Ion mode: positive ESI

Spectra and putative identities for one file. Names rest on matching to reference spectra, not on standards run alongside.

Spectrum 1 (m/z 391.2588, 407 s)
94.0286 22 (C5H4NO+)
121.1010 13 (C9H13+)
152.1067 14 (C9H14NO+)
159.1165 24 (C12H15+)
188.1443 13
219.1375 21 (C14H19O2+)
232.1691 45 (C15H22NO+)
233.1628 26
250.1796 50 (C15H24NO2+)
257.1530 20 (C17H21O2+)
260.2067 15
268.1902 79 (C15H26NO3+)
269.1842 15
275.1636 96 (C17H23O3+)
276.1602 17
280.2265 30 (C17H30NO2+)
288.1952 35 (C18H26NO2+)
293.1740 38 (C17H25O4+ (C5H10N2 lost))
306.2056 100 (C18H28NO3+ (C4H7NO lost))
307.2090 20
318.2056 15 (C19H28NO3+ (C3H7NO lost))
324.2162 45 (C18H30NO4+ (C4H5N lost))
342.2054 34 (C21H28NO3+ (CH7NO lost))
355.2370 15 (C22H31N2O2+ (2 H2O lost))
360.2159 55 (C21H30NO4+ (CH5N lost))
361.2192 14
373.2475 55 (C22H33N2O3+ (H2O lost))
374.2506 13
ID: Likely formula C22H34N2O4 ([M+H]+, ion C22H35N2O4+). Confidence 0.82.

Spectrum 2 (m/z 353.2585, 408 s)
84.0807 33 (C5H10N+)
170.1537 100 (C10H20NO+)
171.1571 11
196.1118 7 (C14H14N+)
282.1806 3
ID: Composition C23H33N2O+; not identified further. Confidence 0.99.

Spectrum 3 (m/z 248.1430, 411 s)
80.0494 3
91.0541 16 (C7H7+)
105.0697 4 (C8H9+)
106.0691 6
115.0541 8 (C9H7+)
117.0697 100 (C9H9+)
118.0699 10
144.0806 14 (C10H10N+)
156.0805 15 (C11H10N+ (C7H8 lost))
157.0883 41 (C11H11N+•)
158.0917 5
205.1008 10 (C16H13+ (C2H5N lost))
216.0929 8
219.1116 5
231.1165 6 (C18H15+ (NH3 lost))
ID: Composition C18H18N+; not identified further. Confidence 0.99.

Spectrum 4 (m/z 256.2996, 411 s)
144.1742 100 (C9H22N+)
145.1755 10
ID: Composition C17H38N+; not identified further. Likely class: Organonitrogen compounds. Confidence 1.00.

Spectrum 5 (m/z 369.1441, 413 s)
107.0855 6 (C8H11+)
119.0491 3
146.0838 6
151.0753 16 (C9H11O2+)
159.0916 7 (C10H11N2+)
179.0701 100 (C10H11O3+)
180.0735 11
311.1388 9 (C18H19N2O3+ (C2H2O2 lost))
319.1074 16 (C19H15N2O3+ (CH6O2 lost))
320.1149 3
325.1544 6 (C19H21N2O3+ (CO2 lost))
337.1180 4
355.1285 43 (C19H19N2O5+ (CH2 lost))
356.1317 9
ID: Ion formula probably C20H21N2O5+. Confidence 0.84.

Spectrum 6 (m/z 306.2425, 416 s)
88.0748 7 (C4H10NO+)
219.1739 100 (C15H23O+ (C4H9NO lost))
220.1804 17
ID: Composition C19H32NO2+; not identified further. Likely class: Benzene and substituted derivatives. Confidence 1.00.

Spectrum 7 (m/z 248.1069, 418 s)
220.1122 5 (C16H14N+ (CO lost))
230.0963 100 (C17H12N+ (H2O lost))
231.1020 22
232.1073 3
ID: Composition C17H14NO+; not identified further. Confidence 0.95.
Possible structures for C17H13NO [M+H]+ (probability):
- 0.14 quininib, Oc1ccccc1C=Cc1ccc2ccccc2n1
- 0.86 not listed

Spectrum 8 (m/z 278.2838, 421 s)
81.0699 49 (C6H9+)
83.0855 46 (C6H11+)
84.0888 3
95.0855 69 (C7H11+)
96.0888 4
97.1011 53 (C7H13+)
98.1045 4
100.1120 3
109.1011 75 (C8H13+)
110.1044 6
111.1168 7
121.1011 4
123.1168 38 (C9H15+)
124.1201 3
135.1167 3
137.1324 12
151.1480 5
165.1637 12
168.1746 7
179.1792 4
182.1902 100 (C12H24N+ (C7H12 lost))
183.1936 13
196.2058 60 (C13H26N+ (C6H10 lost))
197.2093 8
ID: Putatively Perhexiline (C19H35N, [M+H]+): C1CCC(C(CC2CCCCN2)C2CCCCC2)CC1. Compound class: Piperidines.

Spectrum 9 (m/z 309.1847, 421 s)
121.0635 9
135.0804 20 (C9H11O+)
149.0960 10 (C10H13O+)
159.0803 100 (C11H11O+)
160.0836 12
163.1116 11 (C11H15O+)
173.0959 5 (C12H13O+)
175.1116 3
201.1272 18 (C14H17O+)
267.1376 5 (C18H19O2+ (C3H6 lost))
277.1580 3
278.1656 3
281.1897 4 (C20H25O+ (CO lost))
294.1610 8
ID: Composition C21H25O2+; not identified further. Confidence 1.00.
Possible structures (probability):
- 0.30 Acitretin, COc1cc(C)c(C=CC(C)=CC=CC(C)=CC(=O)O)c(C)c1C as [M+H-H2O]+
- 0.08 COc1cc(C=CC(C)=CC=CC(C)=CC(=O)O)c(C)c(C)c1C as [M+H-H2O]+
- 0.08 COc1cc(C)c(C=CC(C)=CC=C(C)C=CC(=O)O)c(C)c1C as [M+H-H2O]+
- 0.07 COc1c(C)cc(C=CC(C)=CC=CC(C)=CC(=O)O)c(C)c1C as [M+H-H2O]+
- 0.05 COc1cc(C)c(C=CC(C)=C2C=CC(C)=CC2=O)c(C)c1C as [M+H]+ (in silico)
- 0.42 not listed

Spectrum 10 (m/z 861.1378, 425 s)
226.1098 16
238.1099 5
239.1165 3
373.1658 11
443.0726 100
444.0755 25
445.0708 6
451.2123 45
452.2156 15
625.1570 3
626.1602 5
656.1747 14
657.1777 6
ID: No annotation.

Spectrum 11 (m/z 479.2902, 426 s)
123.9406 3
190.9117 4
197.0806 16 (C10H13O4+)
227.1540 19 (C15H19N2+)
363.2063 95 (C23H27N2O2+)
364.2097 21
365.2156 3
433.2843 100 (C28H37N2O2+ (CH2O2 lost))
434.2874 28
435.2906 4
439.2024 6
451.2948 12 (C28H39N2O3+ (CO lost))
452.2980 3
461.2788 33 (C29H37N2O3+ (H2O lost))
462.2826 10
ID: Ion formula probably C29H39N2O4+. Confidence 0.80.

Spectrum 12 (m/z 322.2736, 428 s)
81.0688 5 (C6H9+)
95.0853 4 (C7H11+)
110.0995 6
124.1118 3
138.0910 19 (C8H12NO+)
168.1015 10 (C9H14NO2+)
222.2182 17
224.2370 3
252.2681 20 (C17H34N+ (C3H2O2 lost))
253.2714 4
276.2681 25 (C19H34N+ (CH2O2 lost))
277.2715 5
280.2631 4 (C18H34NO+ (C2H2O lost))
294.2786 44 (C19H36NO+ (CO lost))
295.2820 9
299.0613 3
304.2629 100 (C20H34NO+ (H2O lost))
305.2664 20
ID: Composition C20H36NO2+; not identified further. Confidence 1.00.

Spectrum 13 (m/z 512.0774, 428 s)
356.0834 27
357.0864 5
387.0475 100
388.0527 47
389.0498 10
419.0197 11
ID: Unassigned.

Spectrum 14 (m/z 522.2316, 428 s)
104.1066 5 (C5H14NO+)
184.0727 5 (C4H11FN3O4+)
350.1103 8 (C17H15F3N3O2+)
367.1368 17 (C17H18F3N4O2+)
368.1400 3
430.1726 79 (C23H23F3N3O2+ (C2H8N2O2 lost))
431.1758 19
447.1991 100 (C23H26F3N4O2+ (C2H5NO2 lost))
448.2024 26
473.2991 20
474.3028 7
ID: C25H30F3N5O4, seen as [M+H]+; assigned to CC1(C)CC(=O)c2c(C(F)(F)F)nn(-c3ccc(C(N)=O)c(NC4CCC(OC(=O)CN)CC4)c3)c2C1. Likely class: Azoles. Confidence 0.95.
Possible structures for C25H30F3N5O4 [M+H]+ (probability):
- 0.95 CC1(C)CC(=O)c2c(C(F)(F)F)nn(-c3ccc(C(N)=O)c(NC4CCC(OC(=O)CN)CC4)c3)c2C1
- 0.05 not listed

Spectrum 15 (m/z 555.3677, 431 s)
93.0690 28 (C7H9+)
95.0855 53 (C7H11+)
107.0845 27 (C8H11+)
109.1012 77 (C8H13+)
113.0961 41 (C7H13O+)
121.0636 18 (C8H9O+)
121.0999 54
123.0804 32 (C8H11O+)
125.0961 26 (C8H13O+)
127.0389 100 (C6H7O3+)
129.0499 38
133.0935 23
137.0975 27
139.0768 19
139.1117 43 (C9H15O+)
145.1011 18 (C11H13+)
147.1168 18 (C11H15+)
163.1117 20 (C11H15O+)
167.1430 40 (C11H19O+)
171.1095 19
173.1324 40 (C13H17+)
189.1273 19 (C13H17O+)
217.1223 46 (C14H17O2+)
267.1542 37
371.2220 20 (C23H31O4+)
443.2400 19
537.3573 39 (C34H49O5+ (H2O lost))
538.3608 19
ID: Composition C34H51O6+; not identified further. Confidence 0.97.

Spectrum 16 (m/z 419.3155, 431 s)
85.1011 14 (C6H13+)
149.0232 100 (C8H5O3+)
150.0300 9
379.2250 17
ID: Likely formula C26H42O4 ([M+H]+, ion C26H43O4+). Likely class: Benzene and substituted derivatives. Confidence 0.91.
Possible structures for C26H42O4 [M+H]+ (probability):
- 0.21 Diisononyl phthalate, CC(C)CCCCCCOC(=O)c1ccccc1C(=O)OCCCCCCC(C)C
- 0.06 Octyl decyl phthalate, CCCCCCCCCCOC(=O)c1ccccc1C(=O)OCCCCCCCC
- 0.05 Dinonyl phthalate, CCCCCCCCCOC(=O)c1ccccc1C(=O)OCCCCCCCCC
- 0.04 Bis(3,5,5-trimethylhexyl) phthalate, CC(CCOC(=O)c1ccccc1C(=O)OCCC(C)CC(C)(C)C)CC(C)(C)C
- 0.64 not listed

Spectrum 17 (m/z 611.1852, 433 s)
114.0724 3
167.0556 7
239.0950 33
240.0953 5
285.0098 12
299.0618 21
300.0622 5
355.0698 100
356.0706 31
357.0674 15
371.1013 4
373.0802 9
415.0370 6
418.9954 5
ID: Unknown.

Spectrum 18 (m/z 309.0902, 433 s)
80.0496 17 (C5H6N+)
95.0430 4
96.0445 12
128.0137 28 (C5H5ClN2+•)
130.0108 7
181.0761 100 (C12H9N2+)
182.0790 9
230.0480 34 (C12H9ClN3+ (C5H5N lost))
231.0525 4
232.0450 10
246.1027 6 (C16H12N3+ (CH2ClN lost))
273.1133 6 (C17H13N4+ (HCl lost))
ID: [M+H]+ of C17H13ClN4; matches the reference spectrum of Clc1ccc(NN=C(c2ccccc2)c2ccccn2)nc1.

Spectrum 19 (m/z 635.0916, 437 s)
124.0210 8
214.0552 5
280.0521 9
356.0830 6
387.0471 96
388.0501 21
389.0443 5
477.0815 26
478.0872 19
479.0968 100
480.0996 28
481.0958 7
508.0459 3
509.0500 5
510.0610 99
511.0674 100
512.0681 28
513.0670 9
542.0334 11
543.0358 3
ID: No annotation.

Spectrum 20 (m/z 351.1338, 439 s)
291.0762 55 (C17H11N2O3+ (C3H8O lost))
292.0795 12
319.1075 100 (C19H15N2O3+ (CH4O lost))
320.1107 27
321.1134 3
ID: Likely formula C20H18N2O4 ([M+H]+, ion C20H19N2O4+). Confidence 0.96.
Possible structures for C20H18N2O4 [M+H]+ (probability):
- 0.08 CCc1c(C(=O)OC)c(C=O)c2n(c1=O)CCc1c-2[nH]c2ccccc12
- 0.03 COCCCN1C(=O)c2oc3ccccc3c(=O)c2C1c1cccnc1 (in silico)
- 0.89 not listed

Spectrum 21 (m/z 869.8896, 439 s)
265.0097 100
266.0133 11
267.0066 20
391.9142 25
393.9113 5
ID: Unknown.

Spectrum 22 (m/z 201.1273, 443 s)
143.0853 6 (C11H11+ (C3H6O lost))
156.0931 25 (C12H12+•)
157.0989 3
158.1088 5
159.0802 7 (C11H11O+ (C3H6 lost))
169.1010 14 (C13H13+ (CH4O lost))
170.1087 8
171.0802 5 (C12H11O+ (C2H6 lost))
171.1165 52 (C13H15+ (CH2O lost))
172.1200 6
173.0993 6
185.0958 6 (C13H13O+ (CH4 lost))
186.1036 100 (C13H14O+•)
187.1072 9
188.1191 3
189.1271 6
ID: Composition C14H17O+; not identified further. Confidence 0.97.
Possible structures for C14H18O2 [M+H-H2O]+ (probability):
- 0.15 4-(4-methoxy-2,3,6-trimethylphenyl)but-3-en-2-one, COc1cc(C)c(C=CC(C)=O)c(C)c1C
- 0.85 not listed
